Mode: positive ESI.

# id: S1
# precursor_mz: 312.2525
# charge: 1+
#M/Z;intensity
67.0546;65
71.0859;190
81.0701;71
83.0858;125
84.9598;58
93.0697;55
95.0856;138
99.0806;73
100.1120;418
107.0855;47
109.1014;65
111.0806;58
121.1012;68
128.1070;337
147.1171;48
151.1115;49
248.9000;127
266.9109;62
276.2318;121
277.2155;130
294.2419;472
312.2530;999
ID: Ion formula probably C18H34NO3+. (p = 0.79). Retention time: 4.3 min.
Assigned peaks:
- m/z 67.0546 C5H7+
- m/z 71.0859 C5H11+
- m/z 81.0701 C6H9+
- m/z 83.0858 C6H11+
- m/z 93.0697 C7H9+
- m/z 95.0856 C7H11+
- m/z 99.0806 C6H11O+
- m/z 100.1120 C6H14N+
- m/z 107.0855 C8H11+
- m/z 109.1014 C8H13+
- m/z 111.0806 C7H11O+
- m/z 121.1012 C9H13+
- m/z 128.1070 C7H14NO+
- m/z 147.1171 C11H15+
- m/z 151.1115 C10H15O+
- m/z 276.2318 C18H30NO+ loss of 2 H2O
- m/z 277.2155 C18H29O2+ loss of H2O + NH3
- m/z 294.2419 C18H32NO2+ loss of H2O
- m/z 312.2530 C18H34NO3+ (precursor)

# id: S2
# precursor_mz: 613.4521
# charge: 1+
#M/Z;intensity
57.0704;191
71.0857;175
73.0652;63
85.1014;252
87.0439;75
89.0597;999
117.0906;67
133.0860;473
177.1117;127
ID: Ion formula C31H65O11+; adduct and structure open. (p = 0.97). Retention time: 6.5 min.
Assigned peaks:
- m/z 57.0704 C4H9+
- m/z 71.0857 C5H11+
- m/z 73.0652 C4H9O+
- m/z 85.1014 C6H13+
- m/z 87.0439 C4H7O2+
- m/z 89.0597 C4H9O2+
- m/z 117.0906 C6H13O2+
- m/z 133.0860 C6H13O3+
- m/z 177.1117 C8H17O4+

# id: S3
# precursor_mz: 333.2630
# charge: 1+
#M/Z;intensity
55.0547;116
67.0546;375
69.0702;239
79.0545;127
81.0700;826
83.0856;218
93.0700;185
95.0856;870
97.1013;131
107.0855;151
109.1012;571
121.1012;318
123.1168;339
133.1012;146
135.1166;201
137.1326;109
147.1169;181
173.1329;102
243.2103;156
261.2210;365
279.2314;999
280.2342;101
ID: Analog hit: 13,14-dihydro Prostaglandin F1-alpha | CCCCCC(O)CCC1C(O)CC(O)C1CCCCCCC(=O)O | [M+H]+ | delta -26.0157 | -C2H2. 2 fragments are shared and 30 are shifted. Formula C18H36O5, [M+H]+. Likely change: C2H2 fewer. Treat the relationship as a lead only. Retention time: 4.4 min.
Assigned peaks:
- m/z 55.0547 C4H7+
- m/z 67.0546 C5H7+
- m/z 69.0702 C5H9+
- m/z 79.0545 C6H7+
- m/z 81.0700 C6H9+
- m/z 83.0856 C6H11+
- m/z 93.0700 C7H9+
- m/z 95.0856 C7H11+
- m/z 97.1013 C7H13+
- m/z 107.0855 C8H11+
- m/z 109.1012 C8H13+
- m/z 121.1012 C9H13+
- m/z 123.1168 C9H15+
- m/z 133.1012 C10H13+
- m/z 135.1166 C10H15+
- m/z 137.1326 C10H17+
- m/z 147.1169 C11H15+
- m/z 173.1329 C13H17+
- m/z 243.2103 C18H27+ loss of H10O5
- m/z 261.2210 C18H29O+ loss of H8O4
- m/z 279.2314 C18H31O2+ loss of 3 H2O

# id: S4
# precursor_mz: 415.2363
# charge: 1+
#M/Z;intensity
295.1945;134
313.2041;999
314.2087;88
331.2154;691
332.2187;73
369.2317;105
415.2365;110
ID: Unassigned. Retention time: 7.6 min.

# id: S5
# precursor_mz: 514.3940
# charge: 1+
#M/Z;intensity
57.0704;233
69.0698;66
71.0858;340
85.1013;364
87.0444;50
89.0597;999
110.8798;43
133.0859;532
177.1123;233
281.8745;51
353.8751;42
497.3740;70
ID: C25H56NO9+; most likely C25H52O9 as [M+NH4]+. No structure assigned. (p = 0.95). Retention time: 5.7 min.
Assigned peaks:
- m/z 57.0704 C4H9+
- m/z 69.0698 C5H9+
- m/z 71.0858 C5H11+
- m/z 85.1013 C6H13+
- m/z 87.0444 C4H7O2+
- m/z 89.0597 C4H9O2+
- m/z 133.0859 C6H13O3+
- m/z 177.1123 C8H17O4+
Ranked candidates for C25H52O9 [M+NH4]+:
- CCCCCCCCCOCCOCCOCCOCCOCCOCCOCCOCCO 46%
- CC(C)CCCCCCOCCOCCOCCOCCOCCOCCOCCOCCO (in silico) 3%
- other 51%

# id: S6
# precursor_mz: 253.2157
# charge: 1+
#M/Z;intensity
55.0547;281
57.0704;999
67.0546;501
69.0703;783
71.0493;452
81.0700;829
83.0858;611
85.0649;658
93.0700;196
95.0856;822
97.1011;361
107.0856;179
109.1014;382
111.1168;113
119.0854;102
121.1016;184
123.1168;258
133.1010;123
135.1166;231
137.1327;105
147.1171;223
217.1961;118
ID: Ion formula C16H29O2+; adduct and structure open. (p = 1.00). Retention time: 6.3 min.
Assigned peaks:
- m/z 55.0547 C4H7+
- m/z 57.0704 C4H9+
- m/z 67.0546 C5H7+
- m/z 69.0703 C5H9+
- m/z 71.0493 C4H7O+
- m/z 81.0700 C6H9+
- m/z 83.0858 C6H11+
- m/z 85.0649 C5H9O+
- m/z 93.0700 C7H9+
- m/z 95.0856 C7H11+
- m/z 97.1011 C7H13+
- m/z 107.0856 C8H11+
- m/z 109.1014 C8H13+
- m/z 111.1168 C8H15+
- m/z 119.0854 C9H11+
- m/z 121.1016 C9H13+
- m/z 123.1168 C9H15+
- m/z 133.1010 C10H13+
- m/z 135.1166 C10H15+
- m/z 137.1327 C10H17+
- m/z 217.1961 C16H25+ loss of 2 H2O

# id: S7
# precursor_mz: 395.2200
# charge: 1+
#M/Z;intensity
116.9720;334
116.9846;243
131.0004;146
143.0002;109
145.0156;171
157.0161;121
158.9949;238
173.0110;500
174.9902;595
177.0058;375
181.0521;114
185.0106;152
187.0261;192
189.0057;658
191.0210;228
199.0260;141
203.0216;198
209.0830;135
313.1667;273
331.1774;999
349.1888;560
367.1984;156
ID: Unassigned. Retention time: 8.0 min.

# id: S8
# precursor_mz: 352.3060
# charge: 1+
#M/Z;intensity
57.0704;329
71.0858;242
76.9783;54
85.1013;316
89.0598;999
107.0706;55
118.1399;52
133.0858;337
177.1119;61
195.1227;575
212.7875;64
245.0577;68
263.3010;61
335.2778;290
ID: C18H42NO5+; most likely C18H38O5 as [M+NH4]+. No structure assigned. (p = 0.95). Retention time: 6.3 min.
Assigned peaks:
- m/z 57.0704 C4H9+
- m/z 71.0858 C5H11+
- m/z 85.1013 C6H13+
- m/z 107.0706 C4H11O3+
- m/z 195.1227 C8H19O5+
- m/z 335.2778 C18H39O5+ loss of NH3
Ranked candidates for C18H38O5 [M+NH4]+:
- 2-[2-[2-(2-decoxyethoxy)ethoxy]ethoxy]ethanol, CCCCCCCCCCOCCOCCOCCOCCO 37%
- 2-[2-[2-[2-(8-methylnonoxy)ethoxy]ethoxy]ethoxy]ethanol, CC(C)CCCCCCCOCCOCCOCCOCCO 5%
- other 58%

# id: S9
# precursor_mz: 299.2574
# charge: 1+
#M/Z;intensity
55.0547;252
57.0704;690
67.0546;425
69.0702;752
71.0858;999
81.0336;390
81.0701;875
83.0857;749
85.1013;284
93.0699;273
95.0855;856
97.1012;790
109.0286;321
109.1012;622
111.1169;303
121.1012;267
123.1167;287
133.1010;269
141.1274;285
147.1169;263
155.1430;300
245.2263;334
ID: Ion formula C18H35O3+; adduct and structure open. (p = 1.00). Retention time: 5.8 min.
Assigned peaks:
- m/z 55.0547 C4H7+
- m/z 57.0704 C4H9+
- m/z 67.0546 C5H7+
- m/z 69.0702 C5H9+
- m/z 71.0858 C5H11+
- m/z 81.0336 C5H5O+
- m/z 81.0701 C6H9+
- m/z 83.0857 C6H11+
- m/z 85.1013 C6H13+
- m/z 93.0699 C7H9+
- m/z 95.0855 C7H11+
- m/z 97.1012 C7H13+
- m/z 109.1012 C8H13+
- m/z 111.1169 C8H15+
- m/z 121.1012 C9H13+
- m/z 123.1167 C9H15+
- m/z 133.1010 C10H13+
- m/z 141.1274 C9H17O+
- m/z 147.1169 C11H15+
- m/z 155.1430 C10H19O+
- m/z 245.2263 C18H29+ loss of 3 H2O

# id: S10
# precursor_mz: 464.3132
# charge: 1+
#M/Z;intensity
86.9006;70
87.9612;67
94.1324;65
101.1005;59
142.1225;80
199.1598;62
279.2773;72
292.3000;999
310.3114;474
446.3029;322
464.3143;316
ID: [M+H]+ of LPE O-18:2, C23H46NO6P. (p = 0.92). Retention time: 6.5 min.
Assigned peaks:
- m/z 142.1225 C8H16NO+
- m/z 292.3000 C20H38N+
- m/z 310.3114 C20H40NO+
- m/z 446.3029 C23H45NO5P+ loss of H2O
- m/z 464.3143 C23H47NO6P+ (precursor)

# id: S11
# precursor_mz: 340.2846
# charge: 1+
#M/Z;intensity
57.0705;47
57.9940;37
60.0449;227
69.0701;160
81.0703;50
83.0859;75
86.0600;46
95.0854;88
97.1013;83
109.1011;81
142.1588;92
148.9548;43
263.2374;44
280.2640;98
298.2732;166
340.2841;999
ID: Ion formula C20H38NO3+; adduct and structure open. (p = 1.00). Retention time: 7.1 min.
Assigned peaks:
- m/z 57.0705 C4H9+
- m/z 60.0449 C2H6NO+
- m/z 69.0701 C5H9+
- m/z 81.0703 C6H9+
- m/z 83.0859 C6H11+
- m/z 86.0600 C4H8NO+
- m/z 95.0854 C7H11+
- m/z 97.1013 C7H13+
- m/z 109.1011 C8H13+
- m/z 142.1588 C9H20N+
- m/z 263.2374 C18H31O+ loss of C2H7NO2
- m/z 280.2640 C18H34NO+ loss of C2H4O2
- m/z 298.2732 C18H36NO2+ loss of C2H2O
- m/z 340.2841 C20H38NO3+ (precursor)

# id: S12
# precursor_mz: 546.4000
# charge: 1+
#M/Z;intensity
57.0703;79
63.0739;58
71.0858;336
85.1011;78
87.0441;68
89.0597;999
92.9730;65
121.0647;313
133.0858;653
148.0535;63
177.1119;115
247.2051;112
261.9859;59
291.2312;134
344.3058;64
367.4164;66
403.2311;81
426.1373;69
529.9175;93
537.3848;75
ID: C29H56NO8+; most likely C29H52O8 as [M+NH4]+. No structure assigned. (p = 0.95). Retention time: 6.7 min.
Assigned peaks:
- m/z 57.0703 C4H9+
- m/z 71.0858 C5H11+
- m/z 85.1011 C6H13+
- m/z 87.0441 C4H7O2+
- m/z 121.0647 C8H9O+
- m/z 247.2051 C17H27O+
- m/z 291.2312 C19H31O2+
- m/z 403.2311 C20H35O8+
Ranked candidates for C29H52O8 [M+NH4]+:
- CCCCCCCCCc1ccc(OCCOCCOCCOCCOCCOCCOCCO)cc1 49%
- CCCCCCC(C)(C)c1ccc(OCCOCCOCCOCCOCCOCCOCCO)cc1 6%
- CCC(C)CCC(CC)c1ccc(OCCOCCOCCOCCOCCOCCOCCO)cc1 5%
- CC(C)CCCCCCc1ccc(OCCOCCOCCOCCOCCOCCOCCO)cc1 3%
- other 37%

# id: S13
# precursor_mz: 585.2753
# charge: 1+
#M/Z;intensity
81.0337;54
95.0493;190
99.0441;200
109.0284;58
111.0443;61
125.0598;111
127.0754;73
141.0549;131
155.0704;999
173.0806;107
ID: Ion formula probably C25H45O15+. (p = 0.77). Retention time: 5.8 min.
Assigned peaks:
- m/z 81.0337 C5H5O+
- m/z 95.0493 C6H7O+
- m/z 99.0441 C5H7O2+
- m/z 109.0284 C6H5O2+
- m/z 111.0443 C6H7O2+
- m/z 125.0598 C7H9O2+
- m/z 127.0754 C7H11O2+
- m/z 141.0549 C7H9O3+
- m/z 155.0704 C8H11O3+
- m/z 173.0806 C8H13O4+

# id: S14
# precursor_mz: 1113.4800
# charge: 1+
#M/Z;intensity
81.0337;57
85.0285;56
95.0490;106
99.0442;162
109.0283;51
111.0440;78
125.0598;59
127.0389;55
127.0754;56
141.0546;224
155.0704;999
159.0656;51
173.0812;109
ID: Ion formula C46H81O30+; adduct and structure open. This ion alone may not settle the call. (p = 0.94). Retention time: 4.7 min.
Assigned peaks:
- m/z 81.0337 C5H5O+
- m/z 85.0285 C4H5O2+
- m/z 95.0490 C6H7O+
- m/z 99.0442 C5H7O2+
- m/z 109.0283 C6H5O2+
- m/z 111.0440 C6H7O2+
- m/z 125.0598 C7H9O2+
- m/z 127.0389 C6H7O3+
- m/z 127.0754 C7H11O2+
- m/z 141.0546 C7H9O3+
- m/z 155.0704 C8H11O3+
- m/z 159.0656 C7H11O4+
- m/z 173.0812 C8H13O4+

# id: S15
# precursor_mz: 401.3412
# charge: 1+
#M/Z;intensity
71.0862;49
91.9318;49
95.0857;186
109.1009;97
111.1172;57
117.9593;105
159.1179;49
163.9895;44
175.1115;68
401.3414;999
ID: Ion formula C27H45O2+; adduct and structure open. (p = 0.95). Retention time: 8.6 min.
Assigned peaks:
- m/z 71.0862 C5H11+
- m/z 95.0857 C7H11+
- m/z 109.1009 C8H13+
- m/z 111.1172 C8H15+
- m/z 175.1115 C12H15O+
- m/z 401.3414 C27H45O2+ (precursor)
Ranked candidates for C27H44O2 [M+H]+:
- CC(C)CCCC(C)C1CCC2C3CCC45OC4C(=O)CCC5(C)C3CCC12C 20%
- CC(C)CCCC(C)C1CCC2C3CC=C4CC(O)CC(=O)C4(C)C3CCC12C 11%
- 7-Oxocholesterol, CC(C)CCCC(C)C1CCC2C3C(=O)C=C4CC(O)CCC4(C)C3CCC12C 10%
- CC(C)CCCC(C)C1CCC2C3CCC4CC(=O)C(=O)CC4(C)C3CCC12C 5%
- CC(C)CCCC(C)C1CCC2C3CC=C4CC(O)C(=O)CC4(C)C3CCC12C 4%
- other 50%

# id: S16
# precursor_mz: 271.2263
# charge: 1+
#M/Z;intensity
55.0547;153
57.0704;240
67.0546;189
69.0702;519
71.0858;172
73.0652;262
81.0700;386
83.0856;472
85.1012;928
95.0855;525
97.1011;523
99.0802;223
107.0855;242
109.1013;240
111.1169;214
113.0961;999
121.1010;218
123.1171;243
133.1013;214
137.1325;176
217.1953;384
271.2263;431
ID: Level 3: related to the [M+H-H2O]+ ion of 9,10-Dihydroxystearic acid, CCCCCCCCC(O)C(O)CCCCCCCC(=O)O, with -C2H4 (-28.0313 Da). 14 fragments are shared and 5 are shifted. Ion formula C16H31O3+. The link is tentative. Retention time: 6.3 min.
Assigned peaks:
- m/z 55.0547 C4H7+
- m/z 57.0704 C4H9+
- m/z 67.0546 C5H7+
- m/z 69.0702 C5H9+
- m/z 71.0858 C5H11+
- m/z 81.0700 C6H9+
- m/z 83.0856 C6H11+
- m/z 85.1012 C6H13+
- m/z 95.0855 C7H11+
- m/z 97.1011 C7H13+
- m/z 109.1013 C8H13+
- m/z 111.1169 C8H15+
- m/z 113.0961 C7H13O+
- m/z 123.1171 C9H15+
- m/z 133.1013 C10H13+
- m/z 217.1953 C16H25+ loss of 3 H2O
- m/z 271.2263 C16H31O3+ (precursor)

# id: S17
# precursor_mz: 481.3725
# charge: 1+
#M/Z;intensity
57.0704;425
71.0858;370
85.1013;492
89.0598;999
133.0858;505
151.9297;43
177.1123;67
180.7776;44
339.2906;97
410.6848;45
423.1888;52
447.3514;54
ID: C25H53O8+; most likely C25H52O8 as [M+H]+. No structure assigned. (p = 0.94). Retention time: 6.3 min.
Assigned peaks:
- m/z 57.0704 C4H9+
- m/z 71.0858 C5H11+
- m/z 85.1013 C6H13+
- m/z 89.0598 C4H9O2+
- m/z 133.0858 C6H13O3+
- m/z 177.1123 C8H17O4+
Ranked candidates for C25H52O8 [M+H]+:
- CCCCCCCCCCCOCCOCCOCCOCCOCCOCCOCCO 30%
- other 70%

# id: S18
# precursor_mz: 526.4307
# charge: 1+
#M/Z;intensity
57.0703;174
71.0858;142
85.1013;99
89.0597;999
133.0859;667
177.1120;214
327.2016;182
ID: C27H60NO8+; most likely C27H56O8 as [M+NH4]+. No structure assigned. Likely class: Organooxygen compounds. (p = 0.96). Retention time: 7.2 min.
Assigned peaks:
- m/z 57.0703 C4H9+
- m/z 71.0858 C5H11+
- m/z 85.1013 C6H13+
- m/z 327.2016 C14H31O8+
Ranked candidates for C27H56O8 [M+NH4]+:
- CCCCCCCCCCCCCOCCOCCOCCOCCOCCOCCOCCO 19%
- CCCCCCCCCCCC(C)OCCOCCOCCOCCOCCOCCOCCO (in silico) 10%
- other 71%

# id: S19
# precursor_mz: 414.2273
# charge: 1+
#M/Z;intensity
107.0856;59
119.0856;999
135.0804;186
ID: C24H32NO5+; most likely C24H28O5 as [M+NH4]+. No structure assigned. (p = 0.93). Retention time: 6.5 min.
Assigned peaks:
- m/z 107.0856 C8H11+
- m/z 119.0856 C9H11+
- m/z 135.0804 C9H11O+

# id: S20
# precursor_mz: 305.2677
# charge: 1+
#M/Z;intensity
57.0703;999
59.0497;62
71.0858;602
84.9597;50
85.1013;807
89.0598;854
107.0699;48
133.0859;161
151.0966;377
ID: Ion formula C17H37O4+; adduct and structure open. (p = 1.00). Retention time: 6.2 min.
Assigned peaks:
- m/z 57.0703 C4H9+
- m/z 59.0497 C3H7O+
- m/z 71.0858 C5H11+
- m/z 85.1013 C6H13+
- m/z 107.0699 C4H11O3+
- m/z 151.0966 C6H15O4+

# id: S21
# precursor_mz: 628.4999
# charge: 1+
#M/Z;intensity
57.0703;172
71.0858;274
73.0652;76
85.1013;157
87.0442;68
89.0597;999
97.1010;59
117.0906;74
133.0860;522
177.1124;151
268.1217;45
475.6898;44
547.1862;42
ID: C32H70NO10+; most likely C32H66O10 as [M+NH4]+. No structure assigned. (p = 0.96). Retention time: 7.6 min.
Assigned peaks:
- m/z 57.0703 C4H9+
- m/z 71.0858 C5H11+
- m/z 73.0652 C4H9O+
- m/z 85.1013 C6H13+
- m/z 87.0442 C4H7O2+
- m/z 89.0597 C4H9O2+
- m/z 97.1010 C7H13+
- m/z 117.0906 C6H13O2+
- m/z 133.0860 C6H13O3+
- m/z 177.1124 C8H17O4+
Ranked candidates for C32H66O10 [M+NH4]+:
- CCCCCCCCCCCCCCOCCOCCOCCOCCOCCOCCOCCOCCOCCO 50%
- other 50%

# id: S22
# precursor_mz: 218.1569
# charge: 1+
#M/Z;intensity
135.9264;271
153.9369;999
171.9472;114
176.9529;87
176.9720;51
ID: Unknown. Retention time: 7.6 min.

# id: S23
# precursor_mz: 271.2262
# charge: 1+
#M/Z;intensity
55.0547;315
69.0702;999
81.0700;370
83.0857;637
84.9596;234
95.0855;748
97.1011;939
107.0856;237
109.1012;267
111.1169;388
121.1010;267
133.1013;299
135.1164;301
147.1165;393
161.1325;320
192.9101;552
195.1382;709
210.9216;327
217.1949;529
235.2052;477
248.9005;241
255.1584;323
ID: Ion formula probably C16H31O3+. (p = 0.81). Retention time: 4.7 min.
Assigned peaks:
- m/z 55.0547 C4H7+
- m/z 69.0702 C5H9+
- m/z 81.0700 C6H9+
- m/z 83.0857 C6H11+
- m/z 95.0855 C7H11+
- m/z 97.1011 C7H13+
- m/z 107.0856 C8H11+
- m/z 109.1012 C8H13+
- m/z 111.1169 C8H15+
- m/z 121.1010 C9H13+
- m/z 133.1013 C10H13+
- m/z 135.1164 C10H15+
- m/z 147.1165 C11H15+
- m/z 217.1949 C16H25+ loss of 3 H2O
- m/z 235.2052 C16H27O+ loss of 2 H2O

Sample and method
Organism or sample type: Homo sapiens
Acquired on: Q Exactive
Run details: time: 10:00 h; material: saliva; extract: 80% methanol
Project: SEED - Saliva Dataset
